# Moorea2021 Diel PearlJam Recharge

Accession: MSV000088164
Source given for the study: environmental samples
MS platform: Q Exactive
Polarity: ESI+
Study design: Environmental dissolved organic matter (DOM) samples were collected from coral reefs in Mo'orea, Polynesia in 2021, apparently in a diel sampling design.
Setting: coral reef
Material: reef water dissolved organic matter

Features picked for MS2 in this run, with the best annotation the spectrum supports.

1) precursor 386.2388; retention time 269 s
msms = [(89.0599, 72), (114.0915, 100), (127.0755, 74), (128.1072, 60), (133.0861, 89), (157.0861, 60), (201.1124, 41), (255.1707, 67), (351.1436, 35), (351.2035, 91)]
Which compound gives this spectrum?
Composition C16H36NO9+; not identified further. (p = 0.98).
Annotated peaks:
  89.0599: C4H9O2+
  127.0755: C7H11O2+
  133.0861: C6H13O3+
  157.0861: C8H13O3+
  201.1124: C10H17O4+

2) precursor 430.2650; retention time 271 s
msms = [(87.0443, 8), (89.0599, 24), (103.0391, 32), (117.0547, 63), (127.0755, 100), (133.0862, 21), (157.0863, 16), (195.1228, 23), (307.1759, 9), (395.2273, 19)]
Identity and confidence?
C18H40NO10+; most likely C18H36O10 as [M+NH4]+. No structure assigned. (p = 0.96).
Annotated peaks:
  87.0443: C4H7O2+
  89.0599: C4H9O2+
  103.0391: C4H7O3+
  117.0547: C5H9O3+
  127.0755: C7H11O2+
  133.0862: C6H13O3+
  157.0863: C8H13O3+
  195.1228: C8H19O5+
  395.2273: C18H35O9+ (loss of H2O + NH3)

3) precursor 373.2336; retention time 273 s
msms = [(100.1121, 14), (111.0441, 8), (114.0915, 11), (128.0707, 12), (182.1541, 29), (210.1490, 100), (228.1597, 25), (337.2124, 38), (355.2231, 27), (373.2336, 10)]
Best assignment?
Composition C18H33N2O6+; not identified further. (p = 1.00).
Annotated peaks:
  100.1121: C6H14N+
  111.0441: C6H7O2+
  114.0915: C6H12NO+
  128.0707: C6H10NO2+
  182.1541: C11H20NO+
  210.1490: C12H20NO2+
  228.1597: C12H22NO3+
  337.2124: C18H29N2O4+ (loss of 2 H2O)
  355.2231: C18H31N2O5+ (loss of H2O)
  373.2336: C18H33N2O6+ precursor

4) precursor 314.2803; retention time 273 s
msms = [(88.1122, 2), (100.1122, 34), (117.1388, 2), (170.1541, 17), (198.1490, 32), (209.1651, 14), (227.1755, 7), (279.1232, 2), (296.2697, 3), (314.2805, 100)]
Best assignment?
C17H36N3O2+; most likely C17H35N3O2 as [M+H]+. No structure assigned. (p = 0.98).
Candidates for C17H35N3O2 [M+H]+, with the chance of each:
  CCCCCNC(=O)CCCCC(=O)NCCCCCCN (in silico) 20%
  not listed 80%
Annotated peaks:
  88.1122: C5H14N+
  100.1122: C6H14N+
  117.1388: C6H17N2+
  170.1541: C10H20NO+
  198.1490: C11H20NO2+
  227.1755: C12H23N2O2+ (loss of C5H13N)
  296.2697: C17H34N3O+ (loss of H2O)
  314.2805: C17H36N3O2+ precursor

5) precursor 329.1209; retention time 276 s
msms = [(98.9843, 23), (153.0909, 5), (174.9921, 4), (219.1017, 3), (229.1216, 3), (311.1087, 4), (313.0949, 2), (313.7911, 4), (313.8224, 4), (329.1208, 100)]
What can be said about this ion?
C13H22NaO8+; most likely C13H22O8 as [M+Na]+. No structure assigned. This ion alone may not settle the call. (p = 0.90).
Annotated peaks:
  153.0909: C9H13O2+
  329.1208: C13H22NaO8+ precursor

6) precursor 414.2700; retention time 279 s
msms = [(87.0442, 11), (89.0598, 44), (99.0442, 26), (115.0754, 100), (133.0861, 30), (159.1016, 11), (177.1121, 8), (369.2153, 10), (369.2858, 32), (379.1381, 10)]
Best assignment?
C18H40NO9+; most likely C18H36O9 as [M+NH4]+. No structure assigned. (p = 0.93).
Candidates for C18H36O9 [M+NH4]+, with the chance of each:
  C=COCCOCCOCCOCCOCCOCCOCCOCCO 27%
  not listed 73%
Annotated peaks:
  87.0442: C4H7O2+
  89.0598: C4H9O2+
  99.0442: C5H7O2+
  115.0754: C6H11O2+
  133.0861: C6H13O3+
  159.1016: C8H15O3+
  177.1121: C8H17O4+

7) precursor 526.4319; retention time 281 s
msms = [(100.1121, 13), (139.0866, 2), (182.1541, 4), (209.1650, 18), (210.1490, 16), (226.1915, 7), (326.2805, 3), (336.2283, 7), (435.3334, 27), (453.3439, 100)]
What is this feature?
Not annotated.

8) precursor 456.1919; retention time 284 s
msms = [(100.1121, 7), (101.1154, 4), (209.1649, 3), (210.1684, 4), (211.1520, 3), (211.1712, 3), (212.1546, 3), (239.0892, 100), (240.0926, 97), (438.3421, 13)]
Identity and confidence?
No annotation.

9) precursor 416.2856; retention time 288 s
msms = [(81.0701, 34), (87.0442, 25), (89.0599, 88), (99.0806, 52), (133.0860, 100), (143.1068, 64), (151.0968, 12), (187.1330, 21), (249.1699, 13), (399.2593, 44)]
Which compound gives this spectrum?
C18H42NO9+; most likely C18H38O9 as [M+NH4]+. No structure assigned. (p = 1.00).
Annotated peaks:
  81.0701: C6H9+
  87.0442: C4H7O2+
  89.0599: C4H9O2+
  99.0806: C6H11O+
  133.0860: C6H13O3+
  143.1068: C8H15O2+
  151.0968: C6H15O4+
  187.1330: C10H19O3+
  399.2593: C18H39O9+ (loss of NH3)

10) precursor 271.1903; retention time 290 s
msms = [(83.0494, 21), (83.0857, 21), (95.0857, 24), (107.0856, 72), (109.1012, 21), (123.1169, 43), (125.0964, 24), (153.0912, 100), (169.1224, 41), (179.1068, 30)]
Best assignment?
C15H27O4+; most likely C15H26O4 as [M+H]+. No structure assigned. (p = 0.71).
Annotated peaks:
  83.0494: C5H7O+
  83.0857: C6H11+
  95.0857: C7H11+
  107.0856: C8H11+
  109.1012: C8H13+
  123.1169: C9H15+
  125.0964: C8H13O+
  153.0912: C9H13O2+
  169.1224: C10H17O2+

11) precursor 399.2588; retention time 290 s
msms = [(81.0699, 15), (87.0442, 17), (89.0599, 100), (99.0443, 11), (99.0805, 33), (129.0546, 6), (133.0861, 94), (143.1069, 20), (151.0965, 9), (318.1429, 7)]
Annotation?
C18H39O9+; most likely C18H38O9 as [M+H]+. No structure assigned. (p = 0.97).
Candidates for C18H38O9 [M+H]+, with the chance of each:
  CCC(CO)(COCCOCCOCCO)COCCOCCOCCO (in silico) 8%
  CCC(COCCOCCO)(COCCOCCO)COCCOCCO 5%
  not listed 87%
Annotated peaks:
  81.0699: C6H9+
  87.0442: C4H7O2+
  89.0599: C4H9O2+
  99.0443: C5H7O2+
  99.0805: C6H11O+
  129.0546: C6H9O3+
  133.0861: C6H13O3+
  143.1069: C8H15O2+
  151.0965: C6H15O4+

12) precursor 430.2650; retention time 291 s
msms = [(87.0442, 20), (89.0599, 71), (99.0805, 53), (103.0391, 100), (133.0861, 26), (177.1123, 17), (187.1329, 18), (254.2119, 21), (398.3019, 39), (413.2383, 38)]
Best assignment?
Composition C18H40NO10+; not identified further. (p = 0.98).
Annotated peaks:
  87.0442: C4H7O2+
  89.0599: C4H9O2+
  99.0805: C6H11O+
  103.0391: C4H7O3+
  133.0861: C6H13O3+
  177.1123: C8H17O4+
  187.1329: C10H19O3+
  254.2119: C15H28NO2+
  413.2383: C18H37O10+ (loss of NH3)

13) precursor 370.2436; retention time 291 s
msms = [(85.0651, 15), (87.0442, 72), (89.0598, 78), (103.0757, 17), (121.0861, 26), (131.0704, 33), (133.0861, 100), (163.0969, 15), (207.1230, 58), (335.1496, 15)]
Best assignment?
C16H36NO8+; most likely C16H32O8 as [M+NH4]+. No structure assigned. (p = 0.97).
Annotated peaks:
  85.0651: C5H9O+
  87.0442: C4H7O2+
  89.0598: C4H9O2+
  103.0757: C5H11O2+
  121.0861: C5H13O3+
  131.0704: C6H11O3+
  133.0861: C6H13O3+
  163.0969: C7H15O4+
  207.1230: C9H19O5+

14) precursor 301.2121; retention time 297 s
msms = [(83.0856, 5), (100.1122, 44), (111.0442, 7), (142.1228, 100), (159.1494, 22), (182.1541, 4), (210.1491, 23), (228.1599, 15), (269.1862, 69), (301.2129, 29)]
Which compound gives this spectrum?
C15H29N2O4+; most likely C15H28N2O4 as [M+H]+. No structure assigned. Class: Fatty Acyls. (p = 1.00).
Candidates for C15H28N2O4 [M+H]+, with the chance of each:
  CC(=O)NCCCCCCNC(=O)CCCCCC(=O)O (in silico) 6%
  COC(=O)CCCCC(=O)NCCCCCCNC(C)=O (in silico) 6%
  not listed 88%
Annotated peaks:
  83.0856: C6H11+
  100.1122: C6H14N+
  111.0442: C6H7O2+
  142.1228: C8H16NO+
  159.1494: C8H19N2O+
  210.1491: C12H20NO2+ (loss of C3H9NO2)
  228.1599: C12H22NO3+ (loss of C3H7NO)
  269.1862: C14H25N2O3+ (loss of CH4O)
  301.2129: C15H29N2O4+ precursor

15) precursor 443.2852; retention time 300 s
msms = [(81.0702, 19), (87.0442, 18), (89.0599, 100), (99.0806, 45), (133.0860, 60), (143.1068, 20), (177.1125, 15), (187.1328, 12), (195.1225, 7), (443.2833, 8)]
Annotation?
C20H43O10+; most likely C20H42O10 as [M+H]+. No structure assigned. Class: Organooxygen compounds. (p = 0.97).
Candidates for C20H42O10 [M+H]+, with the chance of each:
  CCC(CO)(COCCOCCOCCO)COCCOCCOCCOCCO (in silico) 8%
  CCC(COCCOCCO)(COCCOCCO)COCCOCCOCCO 7%
  CCC(O)COCCOCCOCCOCCOCCOCCOCCOCCO 4%
  OCCOCCOCCOCCOCCCCC(O)COCCOCCOCCO (in silico) 3%
  not listed 78%
Annotated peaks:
  81.0702: C6H9+
  87.0442: C4H7O2+
  89.0599: C4H9O2+
  99.0806: C6H11O+
  133.0860: C6H13O3+
  143.1068: C8H15O2+
  177.1125: C8H17O4+
  187.1328: C10H19O3+
  195.1225: C8H19O5+
  443.2833: C20H43O10+ precursor

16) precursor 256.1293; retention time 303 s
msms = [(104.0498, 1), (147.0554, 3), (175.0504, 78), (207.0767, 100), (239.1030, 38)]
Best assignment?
C11H18N3O4+; most likely C11H14N2O4 as [M+NH4]+. No structure assigned. (p = 0.98).
Candidates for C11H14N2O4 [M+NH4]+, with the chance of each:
  Obtucarbamate A, COC(=O)Nc1ccc(C)c(NC(=O)OC)c1 21%
  Obtucarbamate B, COC(=O)Nc1cccc(NC(=O)OC)c1C 4%
  not listed 75%
Annotated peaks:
  175.0504: C9H7N2O2+ (loss of C2H11NO2)
  207.0767: C10H11N2O3+ (loss of CH7NO)
  239.1030: C11H15N2O4+ (loss of NH3)

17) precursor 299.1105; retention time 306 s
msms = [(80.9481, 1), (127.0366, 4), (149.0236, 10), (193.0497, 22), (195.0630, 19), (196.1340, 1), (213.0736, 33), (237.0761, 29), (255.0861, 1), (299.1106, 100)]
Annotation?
C12H20NaO7+; most likely C12H20O7 as [M+Na]+. No structure assigned. (p = 0.99).
Candidates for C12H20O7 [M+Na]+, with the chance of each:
  3R-[3R-(3R-Hydroxybutyryloxy)-butyryloxy)buteric acid, CC(O)CC(=O)OC(C)CC(=O)OC(C)CC(=O)O 15%
  not listed 85%
Annotated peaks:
  127.0366: C4H8NaO3+
  149.0236: C8H5O3+
  193.0497: C10H9O4+
  195.0630: C8H12NaO4+
  213.0736: C8H14NaO5+ (loss of C4H6O2)
  299.1106: C12H20NaO7+ precursor

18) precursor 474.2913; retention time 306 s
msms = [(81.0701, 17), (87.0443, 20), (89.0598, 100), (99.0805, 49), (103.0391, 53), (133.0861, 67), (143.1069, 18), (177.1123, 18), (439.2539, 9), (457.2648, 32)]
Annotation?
C20H44NO11+; most likely C20H40O11 as [M+NH4]+. No structure assigned. (p = 0.99).
Annotated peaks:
  81.0701: C6H9+
  87.0443: C4H7O2+
  89.0598: C4H9O2+
  99.0805: C6H11O+
  103.0391: C4H7O3+
  133.0861: C6H13O3+
  143.1069: C8H15O2+
  177.1123: C8H17O4+
  439.2539: C20H39O10+ (loss of H2O + NH3)
  457.2648: C20H41O11+ (loss of NH3)

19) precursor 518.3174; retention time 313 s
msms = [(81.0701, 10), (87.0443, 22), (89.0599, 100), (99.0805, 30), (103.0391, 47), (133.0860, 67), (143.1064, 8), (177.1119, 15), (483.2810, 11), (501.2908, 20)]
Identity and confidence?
C22H48NO12+; most likely C22H44O12 as [M+NH4]+. No structure assigned. (p = 0.99).
Annotated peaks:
  81.0701: C6H9+
  87.0443: C4H7O2+
  89.0599: C4H9O2+
  99.0805: C6H11O+
  103.0391: C4H7O3+
  133.0860: C6H13O3+
  143.1064: C8H15O2+
  177.1119: C8H17O4+
  483.2810: C22H43O11+ (loss of H2O + NH3)
  501.2908: C22H45O12+ (loss of NH3)

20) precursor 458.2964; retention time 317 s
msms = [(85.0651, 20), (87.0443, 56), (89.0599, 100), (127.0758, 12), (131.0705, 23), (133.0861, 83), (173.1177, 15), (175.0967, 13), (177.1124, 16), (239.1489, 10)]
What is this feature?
C20H44NO10+; most likely C20H40O10 as [M+NH4]+. No structure assigned. (p = 0.96).
Annotated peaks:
  85.0651: C5H9O+
  87.0443: C4H7O2+
  89.0599: C4H9O2+
  127.0758: C7H11O2+
  131.0705: C6H11O3+
  133.0861: C6H13O3+
  173.1177: C9H17O3+
  175.0967: C8H15O4+
  177.1124: C8H17O4+
  239.1489: C10H23O6+

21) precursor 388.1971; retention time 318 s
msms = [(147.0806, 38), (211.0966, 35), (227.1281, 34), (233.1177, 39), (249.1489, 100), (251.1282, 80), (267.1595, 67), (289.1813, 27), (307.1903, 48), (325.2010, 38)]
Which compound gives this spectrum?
C18H30NO8+; most likely C18H26O8 as [M+NH4]+. No structure assigned. (p = 0.92).
Annotated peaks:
  147.0806: C10H11O+
  211.0966: C11H15O4+
  227.1281: C12H19O4+
  249.1489: C15H21O3+
  251.1282: C14H19O4+
  267.1595: C15H23O4+

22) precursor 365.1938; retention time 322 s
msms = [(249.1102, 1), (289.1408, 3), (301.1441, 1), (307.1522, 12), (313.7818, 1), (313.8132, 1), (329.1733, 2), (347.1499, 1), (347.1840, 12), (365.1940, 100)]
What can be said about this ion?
C18H30NaO6+; most likely C18H30O6 as [M+Na]+. No structure assigned. (p = 0.96).
Candidates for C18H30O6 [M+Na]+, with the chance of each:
  2,3-Dinor-TXB2 (LMFA03030003), CCCCCC(O)C=CC1OC(O)CC(O)C1CC=CCC(=O)O 6%
  2,3-Dinor-6-keto-prostaglandin F1 a, CCCCCC(O)C=CC1C(O)CC(O)C1CC(=O)CCC(=O)O 5%
  not listed 89%
Annotated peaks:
  249.1102: C12H18NaO4+
  289.1408: C15H22NaO4+ (loss of C3H8O2)
  307.1522: C15H24NaO5+ (loss of C3H6O)
  347.1840: C18H28NaO5+ (loss of H2O)
  365.1940: C18H30NaO6+ precursor

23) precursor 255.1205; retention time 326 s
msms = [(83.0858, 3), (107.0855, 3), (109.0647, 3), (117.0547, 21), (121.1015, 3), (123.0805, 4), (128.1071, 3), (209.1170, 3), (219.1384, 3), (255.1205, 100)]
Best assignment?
C11H20NaO5+; most likely C11H20O5 as [M+Na]+. No structure assigned. This ion alone may not settle the call. (p = 0.90).
Annotated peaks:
  83.0858: C6H11+
  107.0855: C8H11+
  109.0647: C7H9O+
  117.0547: C5H9O3+
  121.1015: C9H13+
  123.0805: C8H11O+
  255.1205: C11H20NaO5+ precursor

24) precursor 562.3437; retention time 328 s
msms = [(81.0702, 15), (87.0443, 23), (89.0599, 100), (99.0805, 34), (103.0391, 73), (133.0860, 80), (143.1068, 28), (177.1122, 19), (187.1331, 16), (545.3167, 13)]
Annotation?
C24H52NO13+; most likely C24H48O13 as [M+NH4]+. No structure assigned. (p = 1.00).
Annotated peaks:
  81.0702: C6H9+
  87.0443: C4H7O2+
  89.0599: C4H9O2+
  99.0805: C6H11O+
  103.0391: C4H7O3+
  133.0860: C6H13O3+
  143.1068: C8H15O2+
  177.1122: C8H17O4+
  187.1331: C10H19O3+
  545.3167: C24H49O13+ (loss of NH3)

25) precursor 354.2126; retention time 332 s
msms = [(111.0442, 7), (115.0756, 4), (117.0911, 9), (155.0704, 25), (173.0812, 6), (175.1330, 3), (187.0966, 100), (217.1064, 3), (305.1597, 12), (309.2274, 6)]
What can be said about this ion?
C15H32NO8+; most likely C15H28O8 as [M+NH4]+. No structure assigned. (p = 0.99).
Candidates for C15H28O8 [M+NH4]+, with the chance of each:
  COC(=O)CCCCC(=O)OCCOCCOCCOCCO (in silico) 7%
  O=C(O)CCCCCC(=O)OCCOCCOCCOCCO (in silico) 4%
  not listed 89%
Annotated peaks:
  111.0442: C6H7O2+
  117.0911: C6H13O2+
  155.0704: C8H11O3+
  173.0812: C8H13O4+
  187.0966: C9H15O4+
  305.1597: C14H25O7+ (loss of CH7NO)

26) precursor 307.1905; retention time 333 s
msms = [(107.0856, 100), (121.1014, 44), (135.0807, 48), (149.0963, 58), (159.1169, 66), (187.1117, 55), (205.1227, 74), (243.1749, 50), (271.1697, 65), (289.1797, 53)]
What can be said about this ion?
Composition C18H27O4+; not identified further. (p = 1.00).
Annotated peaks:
  107.0856: C8H11+
  121.1014: C9H13+
  135.0807: C9H11O+
  149.0963: C10H13O+
  159.1169: C12H15+
  187.1117: C13H15O+
  205.1227: C13H17O2+
  243.1749: C17H23O+ (loss of CH2O2 + H2O)
  271.1697: C18H23O2+ (loss of 2 H2O)
  289.1797: C18H25O3+ (loss of H2O)

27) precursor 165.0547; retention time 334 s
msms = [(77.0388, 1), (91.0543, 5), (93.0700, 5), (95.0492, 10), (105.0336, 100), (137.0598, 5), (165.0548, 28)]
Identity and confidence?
Composition C9H9O3+; not identified further. (p = 1.00).
Annotated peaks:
  91.0543: C7H7+ (loss of C2H2O3)
  93.0700: C7H9+ (loss of C2O3)
  95.0492: C6H7O+ (loss of C3H2O2)
  105.0336: C7H5O+ (loss of C2H4O2)
  137.0598: C8H9O2+ (loss of CO)
  165.0548: C9H9O3+ precursor

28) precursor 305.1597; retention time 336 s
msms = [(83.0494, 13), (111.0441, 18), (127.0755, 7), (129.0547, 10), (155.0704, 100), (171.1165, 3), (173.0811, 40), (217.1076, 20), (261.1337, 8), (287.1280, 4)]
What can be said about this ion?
Composition C14H25O7+; not identified further. (p = 0.94).
Annotated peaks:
  83.0494: C5H7O+
  111.0441: C6H7O2+
  127.0755: C7H11O2+
  129.0547: C6H9O3+
  155.0704: C8H11O3+
  173.0811: C8H13O4+
  217.1076: C10H17O5+ (loss of C4H8O2)
  261.1337: C12H21O6+ (loss of C2H4O)

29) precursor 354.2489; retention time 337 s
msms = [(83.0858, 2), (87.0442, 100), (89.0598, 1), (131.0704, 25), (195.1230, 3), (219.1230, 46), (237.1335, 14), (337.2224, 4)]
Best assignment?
C16H36NO7+; most likely C16H32O7 as [M+NH4]+. No structure assigned. (p = 0.99).
Annotated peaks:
  87.0442: C4H7O2+
  131.0704: C6H11O3+
  237.1335: C10H21O6+
  337.2224: C16H33O7+ (loss of NH3)

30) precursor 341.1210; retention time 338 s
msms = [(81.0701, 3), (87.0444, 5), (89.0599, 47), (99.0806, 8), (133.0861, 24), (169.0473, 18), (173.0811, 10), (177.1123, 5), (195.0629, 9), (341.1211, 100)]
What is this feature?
C14H22NaO8+; most likely C14H22O8 as [M+Na]+. No structure assigned. (p = 0.97).
Annotated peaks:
  81.0701: C6H9+
  87.0444: C4H7O2+
  89.0599: C4H9O2+
  99.0806: C6H11O+
  133.0861: C6H13O3+
  169.0473: C6H10NaO4+
  173.0811: C8H13O4+
  177.1123: C8H17O4+
  195.0629: C8H12NaO4+
  341.1211: C14H22NaO8+ precursor

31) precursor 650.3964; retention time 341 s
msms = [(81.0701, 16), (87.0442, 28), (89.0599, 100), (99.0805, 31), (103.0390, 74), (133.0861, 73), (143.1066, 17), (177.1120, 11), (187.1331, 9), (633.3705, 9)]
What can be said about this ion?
C28H60NO15+; most likely C28H56O15 as [M+NH4]+. No structure assigned. (p = 0.96).
Annotated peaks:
  81.0701: C6H9+
  87.0442: C4H7O2+
  89.0599: C4H9O2+
  99.0805: C6H11O+
  103.0390: C4H7O3+
  133.0861: C6H13O3+
  143.1066: C8H15O2+
  177.1120: C8H17O4+
  187.1331: C10H19O3+
  633.3705: C28H57O15+ (loss of NH3)

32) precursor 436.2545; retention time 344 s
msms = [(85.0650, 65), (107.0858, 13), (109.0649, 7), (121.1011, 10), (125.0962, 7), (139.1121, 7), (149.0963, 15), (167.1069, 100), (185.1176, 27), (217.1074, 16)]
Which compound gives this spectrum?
C20H38NO9+; most likely C20H34O9 as [M+NH4]+. No structure assigned. (p = 0.98).
Annotated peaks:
  85.0650: C5H9O+
  107.0858: C8H11+
  109.0649: C7H9O+
  121.1011: C9H13+
  125.0962: C8H13O+
  139.1121: C9H15O+
  149.0963: C10H13O+
  167.1069: C10H15O2+
  185.1176: C10H17O3+
  217.1074: C10H17O5+

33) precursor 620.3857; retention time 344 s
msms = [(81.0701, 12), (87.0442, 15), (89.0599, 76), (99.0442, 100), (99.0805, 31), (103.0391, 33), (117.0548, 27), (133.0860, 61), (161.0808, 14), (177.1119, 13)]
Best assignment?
C27H58NO14+; most likely C27H54O14 as [M+NH4]+. No structure assigned. (p = 0.99).
Annotated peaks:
  81.0701: C6H9+
  87.0442: C4H7O2+
  89.0599: C4H9O2+
  99.0442: C5H7O2+
  99.0805: C6H11O+
  103.0391: C4H7O3+
  117.0548: C5H9O3+
  133.0860: C6H13O3+
  161.0808: C7H13O4+
  177.1119: C8H17O4+

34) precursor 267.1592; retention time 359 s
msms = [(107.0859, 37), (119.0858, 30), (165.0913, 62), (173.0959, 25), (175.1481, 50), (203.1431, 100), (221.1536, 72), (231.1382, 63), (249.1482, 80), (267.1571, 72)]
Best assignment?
No annotation.

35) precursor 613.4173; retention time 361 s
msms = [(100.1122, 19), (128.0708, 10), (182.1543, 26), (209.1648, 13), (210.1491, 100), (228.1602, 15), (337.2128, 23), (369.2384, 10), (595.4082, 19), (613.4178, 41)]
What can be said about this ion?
C31H57N4O8+; most likely C31H56N4O8 as [M+H]+. No structure assigned. Class: Fatty Acyls. (p = 0.91).
Annotated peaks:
  100.1122: C6H14N+
  128.0708: C6H10NO2+
  182.1543: C11H20NO+
  209.1648: C12H21N2O+
  210.1491: C12H20NO2+
  228.1602: C12H22NO3+
  337.2128: C18H29N2O4+
  369.2384: C19H33N2O5+
  595.4082: C31H55N4O7+ (loss of H2O)
  613.4178: C31H57N4O8+ precursor

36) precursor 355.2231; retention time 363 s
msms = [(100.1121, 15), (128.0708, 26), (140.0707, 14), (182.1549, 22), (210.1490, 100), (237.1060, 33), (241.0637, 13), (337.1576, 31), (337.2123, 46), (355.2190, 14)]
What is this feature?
Composition C18H31N2O5+; not identified further. (p = 0.99).
Candidates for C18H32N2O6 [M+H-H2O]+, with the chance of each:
  O=C(O)CCCCC(=O)NCCCCCCNC(=O)CCCCC(=O)O 18%
  not listed 82%
Annotated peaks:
  100.1121: C6H14N+
  128.0708: C6H10NO2+
  140.0707: C7H10NO2+
  182.1549: C11H20NO+
  210.1490: C12H20NO2+
  337.2123: C18H29N2O4+ (loss of H2O)
  355.2190: C18H31N2O5+ precursor

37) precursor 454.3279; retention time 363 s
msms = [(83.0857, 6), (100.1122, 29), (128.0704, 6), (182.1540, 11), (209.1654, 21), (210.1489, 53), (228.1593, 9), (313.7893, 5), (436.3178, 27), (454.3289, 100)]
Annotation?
C24H44N3O5+; most likely C24H43N3O5 as [M+H]+. No structure assigned. (p = 0.93).
Annotated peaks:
  83.0857: C6H11+
  100.1122: C6H14N+
  128.0704: C6H10NO2+
  182.1540: C11H20NO+
  209.1654: C12H21N2O+
  210.1489: C12H20NO2+
  228.1593: C12H22NO3+
  436.3178: C24H42N3O4+ (loss of H2O)
  454.3289: C24H44N3O5+ precursor

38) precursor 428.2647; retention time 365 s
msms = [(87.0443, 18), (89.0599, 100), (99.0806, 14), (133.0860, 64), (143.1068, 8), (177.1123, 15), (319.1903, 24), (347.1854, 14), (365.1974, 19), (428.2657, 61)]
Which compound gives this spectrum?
C22H38NO7+; most likely C22H34O7 as [M+NH4]+. No structure assigned. (p = 0.93).
Annotated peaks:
  87.0443: C4H7O2+
  89.0599: C4H9O2+
  99.0806: C6H11O+
  133.0860: C6H13O3+
  143.1068: C8H15O2+
  177.1123: C8H17O4+
  319.1903: C19H27O4+
  347.1854: C20H27O5+ (loss of C2H11NO2)
  365.1974: C20H29O6+ (loss of C2H9NO)
  428.2657: C22H38NO7+ precursor
